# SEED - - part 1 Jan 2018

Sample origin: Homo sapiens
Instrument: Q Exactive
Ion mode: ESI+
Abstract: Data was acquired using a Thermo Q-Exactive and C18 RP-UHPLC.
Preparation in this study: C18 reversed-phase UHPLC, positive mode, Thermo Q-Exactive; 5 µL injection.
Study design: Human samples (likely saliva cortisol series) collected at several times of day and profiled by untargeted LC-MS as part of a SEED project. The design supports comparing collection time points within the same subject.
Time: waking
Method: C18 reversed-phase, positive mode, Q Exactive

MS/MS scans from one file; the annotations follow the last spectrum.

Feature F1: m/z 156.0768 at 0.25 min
110.0712 999 C5H8N3+
95.0603 193 C5H7N2+
156.0765 174 precursor
139.0864 103
109.0759 80
111.0552 80
137.0708 78
98.9188 61
96.9217 50
74.0966 47
130.0626 43
83.0604 42 C4H7N2+
111.0745 33
Feature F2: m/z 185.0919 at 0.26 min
185.0919 999 precursor
125.0708 599 C6H9N2O+
167.0814 414 C8H11N2O2+
149.0708 180 C8H9N2O+
95.0603 104 C5H7N2+
121.0759 98 C7H9N2+
139.0865 89 C7H11N2O+
125.0209 50
114.0773 40
109.0758 37 C6H9N2+
84.0809 37 C5H10N+
126.0766 37
167.1173 37
155.0811 29 C7H11N2O2+
123.0915 28 C7H11N2+
97.0758 26 C5H9N2+
166.0972 24
70.0654 23
Feature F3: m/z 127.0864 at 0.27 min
127.0864 999 precursor
109.0759 857 C6H9N2+
84.0808 198 C5H10N+
108.0443 93
83.0604 82 C4H7N2+
68.0498 59 C4H6N+
110.0792 32
72.0558 28
Feature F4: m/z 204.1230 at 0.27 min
85.0284 999 C4H5O2+ acylcarnitine marker
204.1231 337 precursor
60.0812 169 C3H10N+ protonated trimethylamine
145.0494 139 C6H9O4+ from *CC(CC(=O)O)OC(C)=O
101.0167 113
116.0705 72
70.0654 63
72.0810 51
144.1019 50 C7H14NO2+
187.1074 27
86.0318 24
88.0870 23
135.9018 21
Feature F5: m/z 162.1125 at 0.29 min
162.1123 999 precursor
103.0388 280 C4H7O3+
60.0812 188 C3H10N+
102.0912 71 C5H12NO+
85.0284 56 C4H5O2+
102.0549 11
72.0810 9
98.0599 8
144.0656 8
104.0422 7
74.0602 7
58.0652 6

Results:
F1 (156.0768): [M+H]+ of C6H9N3O2. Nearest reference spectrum histidine, NC(Cc1cnc[nH]1)C(=O)O; the fit is partial, so an isomer is as likely.
F2 (185.0919): Likely formula C8H12N2O3 ([M+H]+, ion C8H13N2O3+).
F3 (127.0864): Likely formula C6H10N2O ([M+H]+, ion C6H11N2O+).
F4 (204.1230): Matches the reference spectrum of Acetylcarnitine. Formula C9H18NO4, ion [M]+, structure CC(=O)OC(CC(=O)O)C[N+](C)(C)C. In shorthand, CAR 2:0.
F5 (162.1125): The ion is C7H16NO3+.
